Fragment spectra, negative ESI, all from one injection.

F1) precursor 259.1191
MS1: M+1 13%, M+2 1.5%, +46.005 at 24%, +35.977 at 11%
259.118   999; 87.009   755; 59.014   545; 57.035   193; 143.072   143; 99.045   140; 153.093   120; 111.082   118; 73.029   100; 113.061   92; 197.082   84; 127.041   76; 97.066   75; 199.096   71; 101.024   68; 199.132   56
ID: Ion formula C12H19O6-; adduct and structure open. Estimated probability 0.99. tR 710 s. Energy setting: 28.
Peak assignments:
57.035: C3H5O-
59.014: C2H3O2-
73.029: C3H5O2-
87.009: C3H3O3-
97.066: C6H9O-
99.045: C5H7O2-
101.024: C4H5O3-
111.082: C7H11O-
113.061: C6H9O2-
127.041: C6H7O3-
143.072: C7H11O3-
153.093: C9H13O2-
197.082: C10H13O4- (loss of C2H6O2)
259.118: C12H19O6- precursor

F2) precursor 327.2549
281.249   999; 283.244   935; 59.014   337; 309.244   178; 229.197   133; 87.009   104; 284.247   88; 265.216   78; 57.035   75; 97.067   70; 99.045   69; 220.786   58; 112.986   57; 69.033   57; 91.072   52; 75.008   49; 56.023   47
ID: Ion formula C19H35O4-; adduct and structure open. Estimated probability 1.00. tR 709 s. Energy setting: 28.
Peak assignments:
57.035: C3H5O-
59.014: C2H3O2-
75.008: C2H3O3-
87.009: C3H3O3-
97.067: C6H9O-
99.045: C5H7O2-
229.197: C17H25- (loss of C2H10O4)
281.249: C18H33O2- (loss of CH2O2)
309.244: C19H33O3- (loss of H2O)

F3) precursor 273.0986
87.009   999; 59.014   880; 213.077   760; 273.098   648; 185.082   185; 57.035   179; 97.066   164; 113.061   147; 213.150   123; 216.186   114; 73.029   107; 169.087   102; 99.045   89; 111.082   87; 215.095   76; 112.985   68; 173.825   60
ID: Ion formula C12H17O7-; adduct and structure open. Estimated probability 0.99. tR 709 s. Energy setting: 28.
Peak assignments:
57.035: C3H5O-
59.014: C2H3O2-
73.029: C3H5O2-
87.009: C3H3O3-
97.066: C6H9O-
99.045: C5H7O2-
111.082: C7H11O-
113.061: C6H9O2-
169.087: C9H13O3-
185.082: C9H13O4- (loss of C3H4O3)
213.077: C10H13O5- (loss of C2H4O2)
273.098: C12H17O7- precursor

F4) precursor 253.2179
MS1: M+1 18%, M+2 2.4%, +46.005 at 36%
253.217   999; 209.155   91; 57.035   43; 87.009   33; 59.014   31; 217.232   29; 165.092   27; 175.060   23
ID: C16H29O2-; most likely C16H30O2 as [M-H]-. No structure assigned. Estimated probability 0.95. tR 709 s. Energy setting: 28.
Peak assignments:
57.035: C3H5O-
59.014: C2H3O2-
209.155: C13H21O2- (loss of C3H8)
253.217: C16H29O2- precursor

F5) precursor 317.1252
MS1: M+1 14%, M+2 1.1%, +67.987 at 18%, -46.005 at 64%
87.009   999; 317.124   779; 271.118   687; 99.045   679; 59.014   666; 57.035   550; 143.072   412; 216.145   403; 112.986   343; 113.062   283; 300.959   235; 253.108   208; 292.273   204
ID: Ion formula C14H21O8-; adduct and structure open. Estimated probability 0.94. tR 710 s. Energy setting: 28.
Peak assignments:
57.035: C3H5O-
59.014: C2H3O2-
87.009: C3H3O3-
99.045: C5H7O2-
113.062: C6H9O2-
143.072: C7H11O3-
253.108: C13H17O5- (loss of CH2O2 + H2O)
271.118: C13H19O6- (loss of CH2O2)
317.124: C14H21O8- precursor

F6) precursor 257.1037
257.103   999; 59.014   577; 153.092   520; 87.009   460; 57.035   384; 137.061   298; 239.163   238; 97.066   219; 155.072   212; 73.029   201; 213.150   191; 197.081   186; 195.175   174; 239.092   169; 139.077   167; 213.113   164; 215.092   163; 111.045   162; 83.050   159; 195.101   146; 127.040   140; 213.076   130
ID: Ion formula C12H17O6-; adduct and structure open. Estimated probability 0.99. tR 709 s. Energy setting: 28.
Peak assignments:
57.035: C3H5O-
59.014: C2H3O2-
73.029: C3H5O2-
83.050: C5H7O-
87.009: C3H3O3-
97.066: C6H9O-
111.045: C6H7O2-
127.040: C6H7O3-
137.061: C8H9O2-
139.077: C8H11O2-
153.092: C9H13O2-
155.072: C8H11O3-
213.076: C10H13O5- (loss of C2H4O)
213.113: C11H17O4- (loss of CO2)
215.092: C10H15O5- (loss of C2H2O)
239.092: C12H15O5- (loss of H2O)
257.103: C12H17O6- precursor

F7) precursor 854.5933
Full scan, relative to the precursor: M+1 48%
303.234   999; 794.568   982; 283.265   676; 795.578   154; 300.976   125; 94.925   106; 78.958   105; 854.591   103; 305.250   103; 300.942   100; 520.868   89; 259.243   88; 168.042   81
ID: Fragments are those of a phosphatidylcholine. Mass fits PC 18:0_20:4, C46H84NO8P, as [M+HCOO]-. Double-bond positions are not determined. tR 710 s. Energy setting: 28.
Peak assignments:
78.958: O3P-
168.042: C4H11NO4P-
259.243: C19H31-
283.265: C18H35O2-
300.976: C10H6O9P-
303.234: C20H31O2-
305.250: C20H33O2-
794.568: C45H81NO8P- (loss of C2H4O2)
795.578: C45H82NO8P-•
854.591: C47H85NO10P- precursor

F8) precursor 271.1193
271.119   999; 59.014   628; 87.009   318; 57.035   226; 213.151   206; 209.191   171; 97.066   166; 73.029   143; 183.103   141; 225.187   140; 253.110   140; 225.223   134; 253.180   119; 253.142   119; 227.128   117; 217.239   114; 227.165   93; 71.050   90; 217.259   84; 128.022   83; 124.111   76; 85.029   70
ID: Ion formula C13H19O6-; adduct and structure open. Estimated probability 0.98. tR 710 s. Energy setting: 28.
Peak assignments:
57.035: C3H5O-
59.014: C2H3O2-
71.050: C4H7O-
73.029: C3H5O2-
85.029: C4H5O2-
87.009: C3H3O3-
97.066: C6H9O-
183.103: C10H15O3- (loss of C3H4O3)
271.119: C13H19O6- precursor

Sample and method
Source: Mus musculus
Acquired on: Thermo Q Exactive HF hybrid Orbitrap
Medium: standard chow diet
Material: liver
Dataset: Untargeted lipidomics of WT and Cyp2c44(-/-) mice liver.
